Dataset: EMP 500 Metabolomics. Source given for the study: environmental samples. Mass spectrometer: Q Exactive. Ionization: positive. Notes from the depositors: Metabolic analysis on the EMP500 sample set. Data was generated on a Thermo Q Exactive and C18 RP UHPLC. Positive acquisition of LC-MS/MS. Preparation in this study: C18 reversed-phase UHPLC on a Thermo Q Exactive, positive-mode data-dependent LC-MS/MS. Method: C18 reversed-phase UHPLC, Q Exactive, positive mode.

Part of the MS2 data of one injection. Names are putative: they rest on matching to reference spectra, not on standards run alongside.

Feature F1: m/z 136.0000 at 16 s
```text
1) 58.954 <207>
2) 63.027 <100>
3) 73.029 <101>
4) 94.975 <67> "C2NaO3+ (loss of C2H3N)"
5) 99.980 <80>
6) 100.024 <74>
7) 117.991 <999> "C4HNNaO2+ (loss of H2O)"
8) 118.992 <90>
9) 121.985 <95> "C3HNNaO3+ (loss of CH2)"
10) 136.001 <935> "C4H3NNaO3+ (precursor)"
```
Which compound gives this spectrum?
The ion is C4H3NNaO3+. Possibly formed in the source.

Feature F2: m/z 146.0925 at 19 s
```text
1) 60.056 <150>
2) 60.081 <155> "C3H10N+ (loss of C2H2N2O2)"
3) 86.060 <420> "C4H8NO+ (loss of CH4N2O)"
4) 87.044 <938> "C4H7O2+ (loss of CH5N3)"
5) 100.024 <184>
6) 104.071 <198> "C4H10NO2+ (loss of CH2N2)"
7) 105.003 <135>
8) 128.019 <556>
9) 128.082 <133> "C5H10N3O+ (loss of H2O)"
10) 146.092 <999> "C5H12N3O2+ (precursor)"
```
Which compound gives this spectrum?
Likely formula C5H11N3O2 ([M+H]+, ion C5H12N3O2+).
Ranked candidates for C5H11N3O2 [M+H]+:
42% 4-guanidinobutanoic acid, NC(N)=NCCCC(=O)O
18% 4-(hydrazinylmethylideneamino)butanoic acid, NN=CNCCCC(=O)O
40% other

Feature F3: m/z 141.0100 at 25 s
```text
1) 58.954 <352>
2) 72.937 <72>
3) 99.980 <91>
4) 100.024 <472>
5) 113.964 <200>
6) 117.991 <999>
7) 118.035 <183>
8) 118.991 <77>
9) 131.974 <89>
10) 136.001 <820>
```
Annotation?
Unassigned.

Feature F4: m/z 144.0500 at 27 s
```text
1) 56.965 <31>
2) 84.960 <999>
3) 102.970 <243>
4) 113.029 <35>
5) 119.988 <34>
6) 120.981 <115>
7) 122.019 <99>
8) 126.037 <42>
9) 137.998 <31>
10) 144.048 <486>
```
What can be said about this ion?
Not annotated.

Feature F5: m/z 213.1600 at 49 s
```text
1) 72.081 <671> "C4H10N+"
2) 82.945 <133>
3) 86.097 <999> "C5H12N+"
4) 88.076 <409> "C4H10NO+"
5) 131.930 <251>
6) 149.941 <608>
7) 172.943 <482>
8) 190.953 <489>
9) 195.960 <220>
10) 213.159 <149> "C11H21N2O2+ (precursor)"
```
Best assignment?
The ion is C11H21N2O2+.

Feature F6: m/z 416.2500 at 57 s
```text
1) 70.066 <494> "C4H8N+"
2) 72.081 <501> "C4H10N+"
3) 86.097 <999> "C5H12N+"
4) 129.102 <79> "C6H13N2O+"
5) 133.061 <113> "C4H9N2O3+"
6) 143.118 <93> "C7H15N2O+"
7) 157.134 <109> "C8H17N2O+"
8) 171.113 <105> "C8H15N2O2+"
9) 203.104 <81> "C8H15N2O4+"
10) 246.147 <147>
```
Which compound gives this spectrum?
Likely formula C18H33N5O6 ([M+H]+, ion C18H34N5O6+).

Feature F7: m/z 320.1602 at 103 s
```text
1) 70.065 <845> "C4H8N+"
2) 72.081 <46> "C4H10N+"
3) 74.060 <42> "C3H8NO+"
4) 86.097 <116> "C5H12N+"
5) 116.071 <39>
6) 120.081 <93> "C8H10N+"
7) 127.087 <999> "C6H11N2O+"
8) 155.082 <507> "C7H11N2O2+"
9) 263.139 <137> "C14H19N2O3+ (loss of C2H3NO)"
10) 320.158 <61> "C16H22N3O4+ (precursor)"
```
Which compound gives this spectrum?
The ion is C16H22N3O4+.

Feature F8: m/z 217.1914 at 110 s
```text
1) 55.055 <37>
2) 86.060 <138> "C4H8NO+"
3) 98.060 <193> "C5H8NO+"
4) 114.128 <161> "C7H16N+"
5) 132.138 <157> "C7H18NO+ (loss of C4H7NO)"
6) 182.154 <405> "C11H20NO+ (loss of H2O + NH3)"
7) 199.181 <46> "C11H23N2O+ (loss of H2O)"
8) 200.165 <999> "C11H22NO2+ (loss of NH3)"
9) 201.168 <50>
10) 217.192 <70> "C11H25N2O2+ (precursor)"
```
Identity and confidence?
The ion is C11H25N2O2+.

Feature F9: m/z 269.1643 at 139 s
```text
1) 105.070 <384> "C8H9+"
2) 125.060 <107>
3) 125.096 <110> "C8H13O+"
4) 148.076 <140> "C9H10NO+"
5) 227.059 <117>
6) 245.069 <232>
7) 246.073 <142>
8) 252.138 <999> "C17H18NO+ (loss of NH3)"
9) 253.142 <120>
10) 263.080 <112>
```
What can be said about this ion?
Likely formula C17H20N2O ([M+H]+, ion C17H21N2O+).
Ranked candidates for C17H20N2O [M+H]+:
15% COc1ccc2c(c1)CCN2Cc1cccc(CN)c1
85% other

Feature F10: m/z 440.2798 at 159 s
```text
1) 93.070 <29> "C7H9+"
2) 122.096 <242> "C8H12N+"
3) 170.154 <45> "C10H20NO+"
4) 182.154 <44> "C11H20NO+"
5) 211.112 <24> "C15H15O+"
6) 241.228 <41>
7) 253.228 <34>
8) 313.179 <49> "C20H25O3+"
9) 422.271 <22> "C27H36NO3+ (loss of H2O)"
10) 440.280 <999> "C27H38NO4+ (precursor)"
```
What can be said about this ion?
Best ion formula, uncertain: C27H38NO4+.

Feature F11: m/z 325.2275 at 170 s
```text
1) 84.081 <130> "C5H10N+"
2) 86.097 <999> "C5H12N+"
3) 87.100 <27>
4) 91.054 <577> "C7H7+ benzyl/tropylium"
5) 233.165 <362> "C14H21N2O+ (loss of C7H8)"
6) 234.169 <33>
7) 325.227 <358> "C21H29N2O+ (precursor)"
```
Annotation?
Putatively Denatonium (C21H29N2O, [M]+): CC[N+](CC)(CC(=O)Nc1c(C)cccc1C)Cc1ccccc1

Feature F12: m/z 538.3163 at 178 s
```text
1) 55.018 <48> "C3H3O+"
2) 89.060 <27>
3) 133.101 <26> "C10H13+"
4) 136.112 <60> "C9H14N+"
5) 166.123 <176> "C10H16NO+"
6) 176.107 <66> "C11H14NO+"
7) 177.091 <55> "C11H13O2+"
8) 192.138 <355> "C12H18NO+"
9) 194.117 <62> "C11H16NO2+"
10) 538.316 <999> "C32H44NO6+ (precursor)"
```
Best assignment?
Precursor ion composition C32H44NO6+; no structure assigned.

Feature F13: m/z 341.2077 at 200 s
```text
1) 57.070 <48> "C4H9+"
2) 70.066 <241> "C4H8N+"
3) 81.070 <24>
4) 86.097 <231> "C5H12N+"
5) 95.085 <24>
6) 109.101 <28>
7) 116.071 <999> "C5H10NO2+"
8) 198.149 <85> "C11H20NO2+"
```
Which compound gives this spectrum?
Likely formula C17H28N2O5 ([M+H]+, ion C17H29N2O5+). Class: Carboxylic acids and derivatives.
Ranked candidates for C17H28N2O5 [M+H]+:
8% CCC(C)C(=O)C(=O)NC(C(=O)N1CCCC1C(=O)O)C(C)CC (in silico)
3% CCC(C)C(NC(=O)C(=O)CC(C)C)C(=O)N1CCCC1C(=O)O (in silico)
89% other

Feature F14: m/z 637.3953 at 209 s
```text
1) 69.034 <311> "C4H5O+"
2) 187.149 <258> "C14H19+"
3) 189.164 <288> "C14H21+"
4) 201.164 <219> "C15H21+"
5) 217.159 <160> "C15H21O+"
6) 439.321 <999> "C29H43O3+"
7) 440.325 <165>
8) 451.323 <166>
9) 469.332 <819> "C30H45O4+"
10) 487.343 <371> "C30H47O5+"
```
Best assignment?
Likely formula C35H56O10 ([M+H]+, ion C35H57O10+).

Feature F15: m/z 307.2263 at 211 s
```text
1) 80.948 <164>
2) 81.070 <118> "C6H9+"
3) 93.070 <136> "C7H9+"
4) 107.086 <158> "C8H11+"
5) 109.065 <120> "C7H9O+"
6) 261.221 <168> "C18H29O+ (loss of CH2O2)"
7) 289.181 <145>
8) 289.216 <999> "C19H29O2+ (loss of H2O)"
9) 290.220 <117>
10) 307.226 <350> "C19H31O3+ (precursor)"
```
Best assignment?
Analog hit: Prostaglandin A1 | CCCCCC(O)C=CC1C=CC(=O)C1CCCCCCC(=O)O | [M+H-H2O]+ | delta -12.0000 | -C. Ion formula C19H31O3+. The formula is firmer than the structure.

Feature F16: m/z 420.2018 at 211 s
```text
1) 69.034 <101> "C4H5O+"
2) 83.049 <59> "C5H7O+"
3) 105.070 <109> "C8H9+"
4) 106.074 <66>
5) 119.049 <999> "C8H7O+"
6) 129.055 <104> "C6H9O3+"
7) 137.060 <58> "C8H9O2+"
8) 147.065 <117> "C6H11O4+"
9) 265.107 <173> "C14H17O5+"
10) 283.118 <68> "C14H19O6+"
```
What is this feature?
Likely formula C22H26O7 ([M+NH4]+, ion C22H30NO7+).

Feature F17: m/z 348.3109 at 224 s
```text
1) 58.066 <38> "C3H8N+"
2) 74.060 <30> "C3H8NO+"
3) 86.060 <51> "C4H8NO+"
4) 88.076 <81> "C4H10NO+"
5) 104.071 <28> "C4H10NO2+"
6) 132.102 <31> "C6H14NO2+"
7) 166.108 <46> "C6H16NO4+"
8) 256.264 <276> "C16H34NO+ (loss of C3H8O3)"
9) 300.289 <93> "C18H38NO2+ (loss of CH4O2)"
10) 348.311 <999> "C19H42NO4+ (precursor)"
```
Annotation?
The ion is C19H42NO4+.

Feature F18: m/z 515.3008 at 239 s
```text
1) 59.061 <44>
2) 67.055 <55> "C5H7+"
3) 101.071 <323>
4) 109.066 <41> "C7H9O+"
5) 109.101 <999> "C8H13+"
6) 119.086 <160> "C9H11+"
7) 133.102 <142> "C10H13+"
8) 155.071 <51> "C8H11O3+"
9) 161.096 <285> "C11H13O+"
10) 189.092 <42> "C12H13O2+"
```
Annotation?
The ion is C30H43O7+.
Ranked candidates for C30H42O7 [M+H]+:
17% Cucurbitacin I, CC(C)(O)C=CC(=O)C(C)(O)C1C(O)CC2(C)C3CC=C4C(C=C(O)C(=O)C4(C)C)C3(C)C(=O)CC12C
6% Maltepolide A, COC1CC2OC1C=C(C)C(O)CC=CC=C(C)C(=O)C(C)C=C(C)C(=O)OC(C=CC1OC1C)C2C
3% Laulimalide, C=C1CC(C)CC2CC=CC(CC=CC(=O)OC(C(O)C=CC3CC(C)=CCO3)CC3OC3C(O)C1)O2
74% other

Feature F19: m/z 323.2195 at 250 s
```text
1) 57.070 <132> "C4H9+"
2) 80.948 <113>
3) 81.070 <155> "C6H9+"
4) 83.086 <72> "C6H11+"
5) 93.070 <115> "C7H9+"
6) 95.085 <288> "C7H11+"
7) 109.101 <179> "C8H13+"
8) 121.101 <122> "C9H13+"
9) 123.117 <121> "C9H15+"
10) 323.220 <999> "C19H31O4+ (precursor)"
```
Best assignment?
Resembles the [M+H-H2O]+ spectrum of FA 18:2;O (m/z 279.2319); the precursor differs by +CO2. Ion formula C19H31O4+. The link is tentative.

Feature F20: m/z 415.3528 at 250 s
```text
1) 70.065 <231> "C4H8N+"
2) 115.087 <863> "C5H11N2O+"
3) 116.071 <89> "C5H10NO2+"
4) 119.086 <999> "C9H11+"
5) 120.089 <69>
6) 133.065 <29>
7) 135.080 <42> "C9H11O+"
8) 379.332 <50> "C23H43N2O2+ (loss of 2 H2O)"
9) 397.343 <79> "C23H45N2O3+ (loss of H2O)"
10) 415.358 <59> "C23H47N2O4+ (precursor)"
```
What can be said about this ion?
Likely formula C23H46N2O4 ([M+H]+, ion C23H47N2O4+).
Ranked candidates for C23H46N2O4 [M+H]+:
19% 3-hydroxyoctadecanoyl ornithine, CCCCCCCCCCCCCCCC(O)CC(=O)NC(CCCN)C(=O)O
81% other

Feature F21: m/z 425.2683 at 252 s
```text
1) 67.055 <77> "C5H7+"
2) 95.049 <84> "C6H7O+"
3) 101.071 <110>
4) 105.070 <82> "C8H9+"
5) 109.101 <999> "C8H13+"
6) 119.085 <90> "C9H11+"
7) 135.080 <104> "C9H11O+"
8) 159.081 <102> "C11H11O+"
9) 227.143 <67> "C16H19O+"
10) 255.138 <62> "C17H19O2+"
```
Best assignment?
The ion is C27H37O4+. Class: Prenol lipids.

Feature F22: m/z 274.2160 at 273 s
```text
1) 57.071 <48> "C4H9+"
2) 71.086 <34>
3) 88.076 <31>
4) 106.086 <34>
5) 191.143 <100> "C13H19O+ (loss of C5H9N)"
6) 218.154 <999> "C14H20NO+ (loss of C4H8)"
7) 219.158 <46>
8) 274.216 <65> "C18H28NO+ (precursor)"
```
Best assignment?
The ion is C18H28NO+.

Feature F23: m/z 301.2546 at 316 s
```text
1) 57.070 <284> "C4H9+"
2) 69.070 <444> "C5H9+"
3) 71.086 <214> "C5H11+"
4) 81.070 <205> "C6H9+"
5) 83.086 <308> "C6H11+"
6) 93.070 <216> "C7H9+"
7) 97.101 <232> "C7H13+"
8) 117.070 <249>
9) 131.086 <226>
10) 301.255 <999> "C18H34FO2+ (precursor)"
```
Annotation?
Level 4: C18H33FO2 | [M+H]+.

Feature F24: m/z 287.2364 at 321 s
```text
1) 57.070 <54> "C4H9+"
2) 71.086 <52> "C5H11+"
3) 83.086 <48> "C6H11+"
4) 105.070 <216> "C8H9+"
5) 117.070 <101> "C9H9+"
6) 131.085 <131> "C10H11+"
7) 161.132 <47> "C12H17+"
8) 203.180 <64> "C15H23+ (loss of C5H8O)"
9) 269.227 <415> "C20H29+ (loss of H2O)"
10) 287.237 <999> "C20H31O+ (precursor)"
```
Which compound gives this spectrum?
The ion is C20H31O+.

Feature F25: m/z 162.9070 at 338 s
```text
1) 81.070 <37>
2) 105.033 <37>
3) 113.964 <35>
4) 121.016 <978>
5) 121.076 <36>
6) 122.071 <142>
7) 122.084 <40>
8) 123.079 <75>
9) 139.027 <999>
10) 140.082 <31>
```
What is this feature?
Not annotated.

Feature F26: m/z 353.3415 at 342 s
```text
1) 57.070 <249> "C4H9+"
2) 69.070 <847> "C5H9+"
3) 81.070 <332> "C6H9+"
4) 83.086 <599> "C6H11+"
5) 95.086 <587> "C7H11+"
6) 97.101 <601> "C7H13+"
7) 109.101 <999> "C8H13+"
8) 111.117 <473> "C8H15+"
9) 123.117 <555> "C9H15+"
10) 151.148 <353> "C11H19+"
```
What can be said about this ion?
Likely formula C23H44O2 ([M+H]+, ion C23H45O2+).
